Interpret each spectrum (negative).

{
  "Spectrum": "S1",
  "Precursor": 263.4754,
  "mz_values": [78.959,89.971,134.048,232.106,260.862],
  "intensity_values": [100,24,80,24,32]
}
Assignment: Unknown. tR 14.0 min. CE 77.

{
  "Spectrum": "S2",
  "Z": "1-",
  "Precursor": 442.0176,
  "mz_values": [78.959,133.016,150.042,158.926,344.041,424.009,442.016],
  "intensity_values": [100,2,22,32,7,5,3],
  "ann": ["O3P- metaphosphate","","C5H4N5O- from *n1cnc2c(=O)nc(N)[nH]c21","","C10H11N5O7P- from *P(=O)(O)OCC1OC(n2cnc3c(=O)nc(N)[nH]c32)C(O)C1O","","C10H14N5O11P2- precursor"]
}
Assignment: C10H15N5O11P2, seen as [M-H]-. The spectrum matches Guanosine diphosphate, O(P(=O)(O)O)P(=O)(O)OCC1OC(n2cnc3c(=O)nc(N)[nH]c32)C(O)C1O (MSI level 2). (Nucleosides, nucleotides, and analogues / Purine nucleotides). tR 14.6 min. CE 77.

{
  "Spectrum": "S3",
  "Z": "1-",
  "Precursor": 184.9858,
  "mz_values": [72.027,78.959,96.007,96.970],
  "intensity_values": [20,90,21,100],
  "ann": ["","O3P- loss of C3H6O4","","H2O4P- loss of C3H4O3"]
}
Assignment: C3H6O7P-; most likely C3H7O7P as [M-H]-. No structure assigned. tR 16.0 min. CE 77.
Candidates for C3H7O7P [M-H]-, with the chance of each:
  3-phosphoglyceric acid, O=C(O)C(O)COP(=O)(O)O 0.08
  2-phosphoglyceric acid, O=C(O)C(CO)OP(=O)(O)O 0.07
  something else 0.85

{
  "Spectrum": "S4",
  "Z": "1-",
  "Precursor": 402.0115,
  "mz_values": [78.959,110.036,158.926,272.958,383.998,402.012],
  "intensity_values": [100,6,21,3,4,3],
  "ann": ["O3P- metaphosphate","C4H4N3O- from *n1ccc(=N)nc1O","","C5H7O9P2- loss of C4H7N3O2","","C9H14N3O11P2- precursor"]
}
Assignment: [M-H]- of Cytidine 5'-diphosphate (C9H15N3O11P2); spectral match. N=c1ccn(C2OC(COP(=O)(O)OP(=O)(O)O)C(O)C2O)c(O)n1. Class: Pyrimidine nucleotides. tR 14.1 min. CE 77.

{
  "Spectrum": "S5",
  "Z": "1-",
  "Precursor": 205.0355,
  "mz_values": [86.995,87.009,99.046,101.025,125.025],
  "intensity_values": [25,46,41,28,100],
  "ann": ["","C3H3O3- loss of C4H6O4","C5H7O2- loss of C2H2O5","C4H5O3- loss of C3H4O4","C6H5O3- loss of CH4O4"]
}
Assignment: C7H9O7-; most likely C7H10O7 as [M-H]-. No structure assigned. Class: Carboxylic acids and derivatives. tR 14.0 min. CE 77.
Candidates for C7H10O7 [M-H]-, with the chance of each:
  Homocitric acid, O=C(O)CCC(O)(CC(=O)O)C(=O)O 0.41
  2-methylcitrate, CC(C(=O)O)C(O)(CC(=O)O)C(=O)O 0.14
  3-(carboxymethyl)-3-hydroxypentanedioic acid, O=C(O)CC(O)(CC(=O)O)CC(=O)O 0.08
  2-methylisocitrate, CC(O)(C(=O)O)C(CC(=O)O)C(=O)O 0.04
  something else 0.33

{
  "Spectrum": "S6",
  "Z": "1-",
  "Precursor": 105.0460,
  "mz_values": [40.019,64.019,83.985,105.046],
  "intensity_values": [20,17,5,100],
  "ann": ["C2H2N- loss of C4H3N","C4H2N- loss of C2H3N","","C6H5N2- precursor"]
}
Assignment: Composition C6H5N2-; not identified further. tR 20.0 min. CE 77.

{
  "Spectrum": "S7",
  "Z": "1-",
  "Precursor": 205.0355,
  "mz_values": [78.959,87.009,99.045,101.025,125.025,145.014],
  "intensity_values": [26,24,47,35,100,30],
  "ann": ["","C3H3O3- loss of C4H6O4","C5H7O2- loss of C2H2O5","C4H5O3- loss of C3H4O4","C6H5O3- loss of CH4O4","C5H5O5- loss of C2H4O2"]
}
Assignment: Composition C7H9O7-; not identified further. Class: Carboxylic acids and derivatives. tR 14.6 min. CE 77.

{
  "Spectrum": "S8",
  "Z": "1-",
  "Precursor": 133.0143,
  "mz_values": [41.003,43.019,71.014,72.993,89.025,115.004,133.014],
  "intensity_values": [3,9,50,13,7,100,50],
  "ann": ["C2HO- loss of C2H4O4","C2H3O- loss of C2H2O4","C3H3O2- loss of CH2O3","C2HO3- loss of C2H4O2","C3H5O3- loss of CO2","C4H3O4- loss of H2O","C4H5O5- precursor"]
}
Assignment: Level 2: Malic acid | C4H6O5 | [M-H]- | C(O)(CC(=O)O)C(=O)O. Belongs to Hydroxy acids and derivatives. tR 14.0 min. CE 77.

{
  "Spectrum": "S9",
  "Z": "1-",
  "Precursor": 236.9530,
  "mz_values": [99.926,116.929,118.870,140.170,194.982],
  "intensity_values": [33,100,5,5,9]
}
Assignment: No annotation. tR 17.8 min. CE 77.

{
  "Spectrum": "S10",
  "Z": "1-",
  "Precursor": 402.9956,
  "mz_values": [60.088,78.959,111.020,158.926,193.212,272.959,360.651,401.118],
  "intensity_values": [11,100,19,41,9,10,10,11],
  "ann": ["","O3P-","C4H3N2O2-","","","","",""]
}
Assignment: Uridine 5'-diphosphate, O=c1ccn(C2OC(COP(=O)(O)OP(=O)(O)O)C(O)C2O)c(=O)[nH]1 or a close isomer (C9H14N2O12P2, [M-H]-). Class: Pyrimidine nucleotides. tR 14.8 min. CE 77.
Candidates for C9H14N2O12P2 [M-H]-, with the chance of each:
  Uridine 5'-diphosphate, O=c1ccn(C2OC(COP(=O)(O)OP(=O)(O)O)C(O)C2O)c(=O)[nH]1 0.44
  something else 0.56

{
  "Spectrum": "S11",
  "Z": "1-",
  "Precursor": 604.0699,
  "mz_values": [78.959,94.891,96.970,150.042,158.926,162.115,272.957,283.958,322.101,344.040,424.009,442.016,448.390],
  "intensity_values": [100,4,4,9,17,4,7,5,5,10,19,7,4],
  "ann": ["O3P-","","H2O4P-","C5H4N5O-","","","C5H7O9P2-","","","C10H11N5O7P-","C12H14N2O11P2-•","",""]
}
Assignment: [M-H]- of Guanosine diphosphate mannose (C16H25N5O16P2); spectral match. O(C1OC(CO)C(O)C(O)C1O)P(=O)(O)OP(=O)(O)OCC1OC(n2cnc3c(O)nc(=N)[nH]c32)C(O)C1O A positional isomer or stereoisomer could give the same spectrum. Class: Nucleosides, nucleotides, and analogues > Purine nucleotides. tR 14.2 min. CE 77.

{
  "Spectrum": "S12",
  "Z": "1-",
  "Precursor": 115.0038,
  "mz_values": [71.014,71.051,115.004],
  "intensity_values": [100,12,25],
  "ann": ["C3H3O2- loss of CO2","","C4H3O4- precursor"]
}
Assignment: C4H3O4-; most likely C4H4O4 as [M-H]-. No structure assigned. tR 14.1 min. CE 77.
Candidates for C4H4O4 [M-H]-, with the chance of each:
  Fumaric acid, O=C(O)C=CC(=O)O 0.41
  something else 0.59

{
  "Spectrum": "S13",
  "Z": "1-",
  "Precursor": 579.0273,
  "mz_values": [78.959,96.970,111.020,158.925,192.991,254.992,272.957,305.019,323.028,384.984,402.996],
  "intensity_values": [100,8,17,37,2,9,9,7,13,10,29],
  "ann": ["O3P-","H2O4P-","C4H3N2O2-","","C5H6O6P-","C6H8O9P-","","C9H10N2O8P-","C13H9NO9-•","C13H8NO11P-•","C9H13N2O12P2- loss of C6H8O6"]
}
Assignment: [M-H]-, C15H22N2O18P2, O=C(O)C1OC(OP(=O)(O)OP(=O)(O)OCC2OC(n3ccc(O)nc3=O)C(O)C2O)C(O)C(O)C1O, Uridine 5'-diphosphoglucuronic acid [level 2] Regioisomers cannot be ruled out by MS2. (Nucleosides, nucleotides, and analogues / Pyrimidine nucleotides). tR 14.8 min. CE 77.

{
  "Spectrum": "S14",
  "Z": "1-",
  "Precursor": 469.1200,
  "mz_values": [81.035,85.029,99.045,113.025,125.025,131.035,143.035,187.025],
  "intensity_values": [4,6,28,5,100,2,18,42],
  "ann": ["","C4H5O2-","C5H7O2-","C5H5O3-","C6H5O3-","","C6H7O4-","C7H7O6-"]
}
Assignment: Tentative composition C17H25O15-. Class: Organooxygen compounds. tR 14.0 min. CE 77.

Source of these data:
Organism or sample type: Escherichia coli
Mass spectrometer: Thermo Orbitrap Exploris 240
Strain: clinical isolate
Time: 0 h
Dose: 4x MIC
Material: bacterial cell pellet
Study: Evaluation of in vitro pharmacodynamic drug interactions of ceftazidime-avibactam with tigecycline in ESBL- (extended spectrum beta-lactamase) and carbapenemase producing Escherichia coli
